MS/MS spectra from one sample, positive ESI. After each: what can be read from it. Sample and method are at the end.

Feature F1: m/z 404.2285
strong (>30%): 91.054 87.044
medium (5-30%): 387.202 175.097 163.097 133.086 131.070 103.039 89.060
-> Likely formula C19H30O8 ([M+NH4]+, ion C19H34NO8+). It comes off at 6.7 min.
Chance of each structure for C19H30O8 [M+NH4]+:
- 0.34 O=C(COCCOCCOCCOCCOCCO)OCc1ccccc1
- 0.28 O=C(O)COCCOCCOCCOCCOCCOCc1ccccc1
- 0.38 other
Assigned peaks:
- 87.044 = C4H7O2+
- 89.060 = C4H9O2+
- 91.054 = C7H7+
- 103.039 = C4H7O3+
- 131.070 = C6H11O3+
- 133.086 = C6H13O3+
- 163.097 = C7H15O4+
- 175.097 = C8H15O4+
- 387.202 = C19H31O8+ (NH3 lost)

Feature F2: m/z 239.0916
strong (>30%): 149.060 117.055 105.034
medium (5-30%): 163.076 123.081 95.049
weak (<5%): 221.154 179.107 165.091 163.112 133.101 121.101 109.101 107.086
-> Likely formula C12H14O5 ([M+H]+, ion C12H15O5+). It comes off at 7.6 min.
Assigned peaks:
- 95.049 = C6H7O+ (C6H8O4 lost)
- 105.034 = C7H5O+ (C5H10O4 lost)
- 117.055 = C5H9O3+ (C7H6O2 lost)
- 123.081 = C8H11O+ (C4H4O4 lost)
- 149.060 = C9H9O2+ (C3H6O3 lost)
- 163.076 = C10H11O2+ (C2H4O3 lost)
- 165.091 = C10H13O2+ (C2H2O3 lost)

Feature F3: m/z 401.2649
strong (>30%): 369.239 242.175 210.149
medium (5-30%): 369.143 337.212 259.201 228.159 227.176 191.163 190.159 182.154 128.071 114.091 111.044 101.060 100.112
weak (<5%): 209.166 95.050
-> Likely formula C20H36N2O6 ([M+H]+, ion C20H37N2O6+). It comes off at 6.3 min.
Chance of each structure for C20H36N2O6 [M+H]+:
- 0.24 COC(=O)CCCCC(=O)NCCCCCCNC(=O)CCCCC(=O)OC
- 0.03 O=C(O)CCCCCC(=O)NCCCCCCNC(=O)CCCCCC(=O)O
- 0.73 other
Assigned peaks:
- 95.050 = C6H7O+
- 100.112 = C6H14N+
- 101.060 = C5H9O2+
- 111.044 = C6H7O2+
- 114.091 = C6H12NO+
- 128.071 = C6H10NO2+
- 182.154 = C11H20NO+
- 190.159 = C13H20N+
- 209.166 = C12H21N2O+ (C8H16O5 lost)
- 210.149 = C12H20NO2+ (C8H17NO4 lost)
- 227.176 = C12H23N2O2+ (C8H14O4 lost)
- 228.159 = C12H22NO3+ (C8H15NO3 lost)
- 242.175 = C13H24NO3+ (C7H13NO3 lost)
- 259.201 = C13H27N2O3+ (C7H10O3 lost)
- 337.212 = C18H29N2O4+ (C2H8O2 lost)
- 369.239 = C19H33N2O5+ (CH4O lost)

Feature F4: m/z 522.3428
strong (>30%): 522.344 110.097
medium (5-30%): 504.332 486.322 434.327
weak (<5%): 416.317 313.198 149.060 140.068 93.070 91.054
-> Composition C29H48NO7+; not identified further. It comes off at 7.0 min.
Assigned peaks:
- 91.054 = C7H7+
- 93.070 = C7H9+
- 110.097 = C7H12N+
- 149.060 = C9H9O2+
- 416.317 = C26H42NO3+ (C3H6O4 lost)
- 434.327 = C26H44NO4+ (C3H4O3 lost)
- 486.322 = C29H44NO5+ (2 H2O lost)
- 504.332 = C29H46NO6+ (H2O lost)
- 522.344 = C29H48NO7+ precursor

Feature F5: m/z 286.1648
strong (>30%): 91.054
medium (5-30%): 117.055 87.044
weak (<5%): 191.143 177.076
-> Composition C14H24NO5+; not identified further. It comes off at 7.6 min.
Assigned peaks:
- 87.044 = C4H7O2+ (C10H17NO3 lost)
- 91.054 = C7H7+ (C7H17NO5 lost)
- 117.055 = C5H9O3+ (C9H15NO2 lost)
- 177.076 = C7H13O5+ (C7H11N lost)

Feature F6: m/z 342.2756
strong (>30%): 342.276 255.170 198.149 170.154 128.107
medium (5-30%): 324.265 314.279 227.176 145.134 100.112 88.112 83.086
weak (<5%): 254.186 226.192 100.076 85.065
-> Likely formula C18H35N3O3 ([M+H]+, ion C18H36N3O3+). It comes off at 6.0 min.
Assigned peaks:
- 83.086 = C6H11+
- 88.112 = C5H14N+
- 100.076 = C5H10NO+
- 100.112 = C6H14N+
- 128.107 = C7H14NO+
- 145.134 = C7H17N2O+ (C11H19NO2 lost)
- 170.154 = C10H20NO+ (C8H16N2O2 lost)
- 198.149 = C11H20NO2+ (C7H16N2O lost)
- 227.176 = C12H23N2O2+ (C6H13NO lost)
- 255.170 = C13H23N2O3+ (C5H13N lost)
- 324.265 = C18H34N3O2+ (H2O lost)
- 342.276 = C18H36N3O3+ precursor

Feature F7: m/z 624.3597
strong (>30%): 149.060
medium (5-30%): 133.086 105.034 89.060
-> Likely formula C29H50O13 ([M+NH4]+, ion C29H54NO13+). It comes off at 7.2 min.
Chance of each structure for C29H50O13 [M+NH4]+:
- 0.21 O=C(OCCOCCOCCOCCOCCOCCOCCOCCOCCOCCOCCO)c1ccccc1 (in silico)
- 0.79 other
Assigned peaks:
- 89.060 = C4H9O2+
- 105.034 = C7H5O+
- 133.086 = C6H13O3+
- 149.060 = C9H9O2+

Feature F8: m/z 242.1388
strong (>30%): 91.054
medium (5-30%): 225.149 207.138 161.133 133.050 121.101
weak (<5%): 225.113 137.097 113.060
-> Likely formula C12H16O4 ([M+NH4]+, ion C12H20NO4+). It comes off at 7.5 min.
Assigned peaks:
- 91.054 = C7H7+ (C5H13NO4 lost)
- 121.101 = C9H13+ (C3H7NO4 lost)
- 133.050 = C5H9O4+ (C7H11N lost)

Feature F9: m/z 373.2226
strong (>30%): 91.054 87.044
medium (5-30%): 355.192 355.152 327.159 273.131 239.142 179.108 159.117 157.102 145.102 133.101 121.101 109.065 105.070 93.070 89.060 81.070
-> Composition C19H33O7+; not identified further. Another ion of the same compound would help confirm this. It comes off at 6.6 min.
Assigned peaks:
- 81.070 = C6H9+
- 87.044 = C4H7O2+
- 89.060 = C4H9O2+
- 91.054 = C7H7+
- 93.070 = C7H9+
- 105.070 = C8H9+
- 109.065 = C7H9O+
- 121.101 = C9H13+
- 133.101 = C10H13+
- 145.102 = C11H13+
- 157.102 = C12H13+
- 159.117 = C12H15+
- 179.108 = C11H15O2+ (C8H18O5 lost)

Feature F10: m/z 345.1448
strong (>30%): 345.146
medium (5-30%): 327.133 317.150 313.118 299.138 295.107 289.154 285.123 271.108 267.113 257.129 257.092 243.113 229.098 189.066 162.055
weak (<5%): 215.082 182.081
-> Likely formula C18H20N2O5 ([M+H]+, ion C18H21N2O5+). It comes off at 6.1 min.
Assigned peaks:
- 162.055 = C9H8NO2+ (C9H13NO3 lost)
- 182.081 = C9H12NO3+ (C9H9NO2 lost)
- 189.066 = C10H9N2O2+ (C8H12O3 lost)
- 215.082 = C12H11N2O2+ (C6H10O3 lost)
- 229.098 = C13H13N2O2+ (C5H8O3 lost)
- 243.113 = C14H15N2O2+ (C4H6O3 lost)
- 257.092 = C14H13N2O3+ (C4H8O2 lost)
- 257.129 = C15H17N2O2+ (C3H4O3 lost)
- 267.113 = C16H15N2O2+ (C2H6O3 lost)
- 271.108 = C15H15N2O3+ (C3H6O2 lost)
- 285.123 = C16H17N2O3+ (C2H4O2 lost)
- 289.154 = C16H21N2O3+ (C2O2 lost)
- 295.107 = C17H15N2O3+ (CH6O2 lost)
- 313.118 = C17H17N2O4+ (CH4O lost)
- 317.150 = C17H21N2O4+ (CO lost)
- 327.133 = C18H19N2O4+ (H2O lost)
- 345.146 = C18H21N2O5+ precursor

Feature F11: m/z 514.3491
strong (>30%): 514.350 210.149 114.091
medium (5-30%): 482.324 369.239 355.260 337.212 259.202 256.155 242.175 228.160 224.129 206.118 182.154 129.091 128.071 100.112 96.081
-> Likely formula C26H47N3O7 ([M+H]+, ion C26H48N3O7+). It comes off at 6.6 min.
Chance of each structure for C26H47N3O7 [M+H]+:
- 0.46 COC(=O)CCCCCNC(=O)CCCCCNC(=O)CCCCCNC(=O)CCCCC(=O)OC
- 0.54 other
Assigned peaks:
- 96.081 = C6H10N+
- 100.112 = C6H14N+
- 114.091 = C6H12NO+
- 128.071 = C6H10NO2+
- 129.091 = C7H13O2+
- 182.154 = C11H20NO+
- 206.118 = C12H16NO2+
- 210.149 = C12H20NO2+
- 224.129 = C12H18NO3+
- 228.160 = C12H22NO3+
- 242.175 = C13H24NO3+
- 256.155 = C13H22NO4+
- 259.202 = C13H27N2O3+
- 337.212 = C18H29N2O4+ (C8H19NO3 lost)
- 355.260 = C19H35N2O4+ (C7H13NO3 lost)
- 369.239 = C19H33N2O5+ (C7H15NO2 lost)
- 482.324 = C25H44N3O6+ (CH4O lost)
- 514.350 = C26H48N3O7+ precursor

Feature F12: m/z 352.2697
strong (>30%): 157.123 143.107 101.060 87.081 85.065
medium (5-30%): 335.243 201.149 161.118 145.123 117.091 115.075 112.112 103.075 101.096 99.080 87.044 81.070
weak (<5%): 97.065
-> Composition C17H38NO6+; not identified further. It comes off at 7.4 min.
Assigned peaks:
- 81.070 = C6H9+
- 85.065 = C5H9O+
- 87.044 = C4H7O2+
- 87.081 = C5H11O+
- 97.065 = C6H9O+
- 99.080 = C6H11O+
- 101.060 = C5H9O2+
- 101.096 = C6H13O+
- 103.075 = C5H11O2+
- 115.075 = C6H11O2+
- 117.091 = C6H13O2+
- 143.107 = C8H15O2+
- 145.123 = C8H17O2+
- 157.123 = C9H17O2+ (C8H21NO4 lost)
- 161.118 = C8H17O3+ (C9H21NO3 lost)
- 335.243 = C17H35O6+ (NH3 lost)

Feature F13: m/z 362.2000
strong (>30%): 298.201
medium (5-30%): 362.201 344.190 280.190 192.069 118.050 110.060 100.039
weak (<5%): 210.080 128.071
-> Likely formula C17H31NO5S ([M+H]+, ion C17H32NO5S+). Another ion of the same compound would help confirm this. It comes off at 6.2 min.
Assigned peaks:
- 100.039 = C4H6NO2+
- 110.060 = C6H8NO+
- 118.050 = C4H8NO3+
- 128.071 = C6H10NO2+
- 192.069 = C7H14NO3S+ (C10H18O2 lost)
- 280.190 = C16H26NO3+ (CH6O2S lost)
- 298.201 = C16H28NO4+ (CH4OS lost)
- 344.190 = C17H30NO4S+ (H2O lost)
- 362.201 = C17H32NO5S+ precursor

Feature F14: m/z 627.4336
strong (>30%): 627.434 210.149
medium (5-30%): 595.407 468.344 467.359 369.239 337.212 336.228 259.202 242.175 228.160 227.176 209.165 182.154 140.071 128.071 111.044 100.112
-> Likely formula C32H58N4O8 ([M+H]+, ion C32H59N4O8+). It comes off at 6.7 min.
Assigned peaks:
- 100.112 = C6H14N+
- 111.044 = C6H7O2+
- 128.071 = C6H10NO2+
- 140.071 = C7H10NO2+
- 182.154 = C11H20NO+
- 209.165 = C12H21N2O+
- 210.149 = C12H20NO2+
- 227.176 = C12H23N2O2+
- 228.160 = C12H22NO3+
- 242.175 = C13H24NO3+
- 259.202 = C13H27N2O3+
- 336.228 = C18H30N3O3+
- 337.212 = C18H29N2O4+
- 369.239 = C19H33N2O5+
- 468.344 = C25H46N3O5+ (C7H13NO3 lost)
- 595.407 = C31H55N4O7+ (CH4O lost)
- 627.434 = C32H59N4O8+ precursor

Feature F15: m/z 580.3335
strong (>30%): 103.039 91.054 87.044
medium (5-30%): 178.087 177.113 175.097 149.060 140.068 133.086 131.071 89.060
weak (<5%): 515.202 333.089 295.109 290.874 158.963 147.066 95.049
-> Likely formula C27H46O12 ([M+NH4]+, ion C27H50NO12+). It comes off at 7.2 min.
Chance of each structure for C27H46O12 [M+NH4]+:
- 0.48 O=C(O)COCCOCCOCCOCCOCCOCCOCCOCCOCCOCc1ccccc1
- 0.05 O=C(COCCOCCOCCOCCOCCOCCOCCOCCOCCO)OCc1ccccc1 (in silico)
- 0.47 other
Assigned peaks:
- 87.044 = C4H7O2+
- 89.060 = C4H9O2+
- 91.054 = C7H7+
- 95.049 = C6H7O+
- 103.039 = C4H7O3+
- 131.071 = C6H11O3+
- 133.086 = C6H13O3+
- 147.066 = C6H11O4+
- 149.060 = C9H9O2+
- 175.097 = C8H15O4+
- 177.113 = C8H17O4+
- 178.087 = C10H12NO2+

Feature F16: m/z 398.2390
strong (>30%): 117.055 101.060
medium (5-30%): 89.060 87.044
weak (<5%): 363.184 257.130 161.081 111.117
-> Likely formula C17H32O9 ([M+NH4]+, ion C17H36NO9+). It comes off at 6.5 min.
Assigned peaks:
- 87.044 = C4H7O2+
- 89.060 = C4H9O2+
- 101.060 = C5H9O2+
- 111.117 = C8H15+
- 117.055 = C5H9O3+

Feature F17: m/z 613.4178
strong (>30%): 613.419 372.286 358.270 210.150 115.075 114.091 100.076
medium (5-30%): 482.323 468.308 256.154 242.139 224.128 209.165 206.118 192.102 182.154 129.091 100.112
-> Likely formula C31H56N4O8 ([M+H]+, ion C31H57N4O8+). It comes off at 6.5 min.
Assigned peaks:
- 100.076 = C5H10NO+
- 100.112 = C6H14N+
- 114.091 = C6H12NO+
- 115.075 = C6H11O2+
- 129.091 = C7H13O2+
- 182.154 = C11H20NO+
- 192.102 = C11H14NO2+
- 206.118 = C12H16NO2+
- 209.165 = C12H21N2O+
- 210.150 = C12H20NO2+
- 224.128 = C12H18NO3+
- 242.139 = C12H20NO4+
- 256.154 = C13H22NO4+
- 358.270 = C18H36N3O4+
- 372.286 = C19H38N3O4+
- 468.308 = C24H42N3O6+ (C7H15NO2 lost)
- 482.323 = C25H44N3O6+ (C6H13NO2 lost)
- 613.419 = C31H57N4O8+ precursor

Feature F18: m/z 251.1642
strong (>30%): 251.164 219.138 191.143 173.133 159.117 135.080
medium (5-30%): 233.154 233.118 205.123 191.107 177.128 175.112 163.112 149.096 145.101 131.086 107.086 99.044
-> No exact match. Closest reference: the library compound, CC(C(=O)O)=C1CCC2(C)CCC(=O)C(C)C2C1=O ([M+H]+ 265.1434), shifted by -13.9793 (+H2 -O). So [M+H]+ of C15H22O3. Suggests a carbonyl reduced to CH2. The link is tentative. It comes off at 6.7 min.
Assigned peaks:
- 107.086 = C8H11+ (C7H12O3 lost)
- 131.086 = C10H11+ (C5H12O3 lost)
- 135.080 = C9H11O+ (C6H12O2 lost)
- 145.101 = C11H13+ (C4H10O3 lost)
- 149.096 = C10H13O+ (C5H10O2 lost)
- 159.117 = C12H15+ (C3H8O3 lost)
- 163.112 = C11H15O+ (C4H8O2 lost)
- 173.133 = C13H17+ (C2H6O3 lost)
- 175.112 = C12H15O+ (C3H8O2 lost)
- 177.128 = C12H17O+ (C3H6O2 lost)
- 191.107 = C12H15O2+ (C3H8O lost)
- 191.143 = C13H19O+ (C2H4O2 lost)
- 205.123 = C13H17O2+ (C2H6O lost)
- 219.138 = C14H19O2+ (CH4O lost)
- 233.154 = C15H21O2+ (H2O lost)
- 251.164 = C15H23O3+ precursor

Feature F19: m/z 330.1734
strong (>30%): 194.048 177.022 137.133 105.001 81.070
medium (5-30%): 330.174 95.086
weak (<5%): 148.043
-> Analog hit: a known compound | C=CCSCC(NCC=C(C)CCC=C(C)C)C(=O)O | [M+H]+ | delta +31.9898 | +O2. That gives C16H27NO4S ([M+H]+). Likely change: two more oxygens. The formula is firmer than the structure. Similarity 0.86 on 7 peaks. It comes off at 7.1 min.
Assigned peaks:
- 81.070 = C6H9+
- 95.086 = C7H11+
- 105.001 = C3H5O2S+
- 137.133 = C10H17+ (C6H11NO4S lost)
- 148.043 = C5H10NO2S+ (C11H18O2 lost)
- 177.022 = C6H9O4S+ (C10H19N lost)
- 194.048 = C6H12NO4S+ (C10H16 lost)
- 330.174 = C16H28NO4S+ precursor

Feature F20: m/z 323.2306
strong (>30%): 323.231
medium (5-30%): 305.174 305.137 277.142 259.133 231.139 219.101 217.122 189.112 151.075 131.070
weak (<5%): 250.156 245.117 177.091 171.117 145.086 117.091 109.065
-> Likely formula C16H32N2O3 ([M+Na]+, ion C16H32N2NaO3+). Another ion of the same compound would help confirm this. It comes off at 6.0 min.
Assigned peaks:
- 109.065 = C7H9O+
- 117.091 = C6H13O2+
- 131.070 = C6H11O3+ (C10H21N2Na lost)
- 145.086 = C7H13O3+ (C9H19N2Na lost)
- 151.075 = C9H11O2+ (C7H21N2NaO lost)
- 171.117 = C13H15+ (C3H17N2NaO3 lost)
- 177.091 = C11H13O2+ (C5H19N2NaO lost)
- 323.231 = C16H32N2NaO3+ precursor

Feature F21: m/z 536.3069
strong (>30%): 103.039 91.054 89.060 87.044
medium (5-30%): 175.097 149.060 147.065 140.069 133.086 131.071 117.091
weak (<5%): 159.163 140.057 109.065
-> Likely formula C25H42O11 ([M+NH4]+, ion C25H46NO11+). Likely class: Benzene and substituted derivatives. It comes off at 7.1 min.
Chance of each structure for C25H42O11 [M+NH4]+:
- 0.19 O=C(COCCOCCOCCOCCOCCOCCOCCOCCO)OCc1ccccc1 (in silico)
- 0.04 O=C(O)COCCOCCOCCOCCOCCOCCOCCOCCOCc1ccccc1
- 0.77 other
Assigned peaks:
- 87.044 = C4H7O2+
- 89.060 = C4H9O2+
- 91.054 = C7H7+
- 103.039 = C4H7O3+
- 109.065 = C7H9O+
- 117.091 = C6H13O2+
- 131.071 = C6H11O3+
- 133.086 = C6H13O3+
- 147.065 = C6H11O4+
- 149.060 = C9H9O2+
- 175.097 = C8H15O4+

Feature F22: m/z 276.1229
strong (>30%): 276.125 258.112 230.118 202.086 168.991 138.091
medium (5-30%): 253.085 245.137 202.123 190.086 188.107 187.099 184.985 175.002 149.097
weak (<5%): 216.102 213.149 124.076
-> Likely formula C15H17NO4 ([M+H]+, ion C15H18NO4+). It comes off at 7.2 min.
Assigned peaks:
- 124.076 = C7H10NO+ (C8H8O3 lost)
- 138.091 = C8H12NO+ (C7H6O3 lost)
- 188.107 = C12H14NO+ (C3H4O3 lost)
- 190.086 = C11H12NO2+ (C4H6O2 lost)
- 202.086 = C12H12NO2+ (C3H6O2 lost)
- 202.123 = C13H16NO+ (C2H2O3 lost)
- 216.102 = C13H14NO2+ (C2H4O2 lost)
- 230.118 = C14H16NO2+ (CH2O2 lost)
- 258.112 = C15H16NO3+ (H2O lost)
- 276.125 = C15H18NO4+ precursor

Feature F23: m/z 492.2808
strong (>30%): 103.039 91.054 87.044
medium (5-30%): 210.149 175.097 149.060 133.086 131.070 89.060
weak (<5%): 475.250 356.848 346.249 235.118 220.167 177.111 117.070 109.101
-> Likely formula C23H38O10 ([M+NH4]+, ion C23H42NO10+). Likely class: Benzene and substituted derivatives. It comes off at 7.0 min.
Chance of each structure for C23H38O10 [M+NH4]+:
- 0.18 O=C(O)COCCOCCOCCOCCOCCOCCOCCOCc1ccccc1
- 0.15 O=C(COCCOCCOCCOCCOCCOCCOCCO)OCc1ccccc1 (in silico)
- 0.67 other
Assigned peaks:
- 87.044 = C4H7O2+
- 89.060 = C4H9O2+
- 91.054 = C7H7+
- 103.039 = C4H7O3+
- 117.070 = C9H9+
- 131.070 = C6H11O3+
- 133.086 = C6H13O3+
- 149.060 = C9H9O2+
- 175.097 = C8H15O4+
- 210.149 = C12H20NO2+
- 235.118 = C10H19O6+

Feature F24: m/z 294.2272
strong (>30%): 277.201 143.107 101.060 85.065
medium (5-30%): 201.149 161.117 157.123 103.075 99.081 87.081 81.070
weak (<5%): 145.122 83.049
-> Likely formula C14H28O5 ([M+NH4]+, ion C14H32NO5+). It comes off at 6.5 min.
Assigned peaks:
- 81.070 = C6H9+
- 85.065 = C5H9O+
- 87.081 = C5H11O+
- 99.081 = C6H11O+ (C8H21NO4 lost)
- 101.060 = C5H9O2+ (C9H23NO3 lost)
- 103.075 = C5H11O2+ (C9H21NO3 lost)
- 143.107 = C8H15O2+ (C6H17NO3 lost)
- 145.122 = C8H17O2+ (C6H15NO3 lost)
- 157.123 = C9H17O2+ (C5H15NO3 lost)
- 161.117 = C8H17O3+ (C6H15NO2 lost)
- 201.149 = C11H21O3+ (C3H11NO2 lost)
- 277.201 = C14H29O5+ (NH3 lost)

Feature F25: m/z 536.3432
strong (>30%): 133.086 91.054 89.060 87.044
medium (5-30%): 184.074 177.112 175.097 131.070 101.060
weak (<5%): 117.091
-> Likely formula C26H46O10 ([M+NH4]+, ion C26H50NO10+). It comes off at 7.3 min.
Chance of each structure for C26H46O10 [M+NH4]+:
- 0.21 OCCOCCOCCOCCOCCOCCOCCOCCOCCCOCc1ccccc1
- 0.05 OCCOCCOCCOCCOCCOCCOCCOCCOCCOCCc1ccccc1
- 0.03 COCCOCCOCCOCCOCCOCCOCCOCCOCCOCc1ccccc1
- 0.71 other
Assigned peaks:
- 87.044 = C4H7O2+
- 89.060 = C4H9O2+
- 91.054 = C7H7+
- 101.060 = C5H9O2+
- 131.070 = C6H11O3+
- 133.086 = C6H13O3+
- 175.097 = C8H15O4+
- 177.112 = C8H17O4+

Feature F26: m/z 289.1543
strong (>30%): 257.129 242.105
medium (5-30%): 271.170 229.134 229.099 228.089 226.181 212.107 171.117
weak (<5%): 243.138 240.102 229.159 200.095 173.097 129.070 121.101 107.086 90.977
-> Likely formula C16H20N2O3 ([M+H]+, ion C16H21N2O3+). It comes off at 7.3 min.
Assigned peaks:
- 107.086 = C8H11+ (C8H10N2O3 lost)
- 121.101 = C9H13+ (C7H8N2O3 lost)
- 129.070 = C10H9+ (C6H12N2O3 lost)
- 171.117 = C13H15+ (C3H6N2O3 lost)
- 212.107 = C14H14NO+ (C2H7NO2 lost)
- 228.089 = C13H12N2O2+•
- 229.134 = C14H17N2O+ (C2H4O2 lost)
- 240.102 = C15H14NO2+ (CH7NO lost)
- 242.105 = C14H14N2O2+•
- 257.129 = C15H17N2O2+ (CH4O lost)

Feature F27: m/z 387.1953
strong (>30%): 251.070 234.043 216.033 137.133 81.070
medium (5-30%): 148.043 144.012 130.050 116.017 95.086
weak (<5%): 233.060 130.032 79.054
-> Likely formula C18H30N2O5S ([M+H]+, ion C18H31N2O5S+). It comes off at 7.1 min.
Assigned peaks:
- 81.070 = C6H9+
- 95.086 = C7H11+
- 116.017 = C4H6NOS+
- 130.050 = C5H8NO3+
- 137.133 = C10H17+
- 144.012 = C5H6NO2S+
- 148.043 = C5H10NO2S+
- 216.033 = C8H10NO4S+ (C10H21NO lost)
- 234.043 = C8H12NO5S+ (C10H19N lost)
- 251.070 = C8H15N2O5S+ (C10H16 lost)

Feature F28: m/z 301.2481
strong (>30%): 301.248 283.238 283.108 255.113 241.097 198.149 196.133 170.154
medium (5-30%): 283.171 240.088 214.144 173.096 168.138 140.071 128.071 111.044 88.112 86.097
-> Likely formula C16H32N2O3 ([M+H]+, ion C16H33N2O3+). It comes off at 6.0 min.
Chance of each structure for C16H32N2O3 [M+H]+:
- 0.18 CCCCCNC(=O)CCCCC(=O)NCCCCCO (in silico)
- 0.82 other
Assigned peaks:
- 86.097 = C5H12N+
- 88.112 = C5H14N+
- 111.044 = C6H7O2+ (C10H26N2O lost)
- 128.071 = C6H10NO2+ (C10H23NO lost)
- 140.071 = C7H10NO2+ (C9H23NO lost)
- 168.138 = C10H18NO+ (C6H15NO2 lost)
- 170.154 = C10H20NO+ (C6H13NO2 lost)
- 198.149 = C11H20NO2+ (C5H13NO lost)
- 214.144 = C11H20NO3+ (C5H13N lost)
- 283.238 = C16H31N2O2+ (H2O lost)
- 301.248 = C16H33N2O3+ precursor

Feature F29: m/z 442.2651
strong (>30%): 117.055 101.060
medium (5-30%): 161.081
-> Likely formula C19H36O10 ([M+NH4]+, ion C19H40NO10+). It comes off at 6.6 min.
Assigned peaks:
- 101.060 = C5H9O2+
- 117.055 = C5H9O3+
- 161.081 = C7H13O4+

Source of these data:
Organism or sample type: Pseudo-nitzschia subpacifica
Mass spectrometer: Q-Exactive
This injection: extract: filtered (DOM); material: culture dissolved organic matter
Dataset: Pseudonitzschia Metabolomes
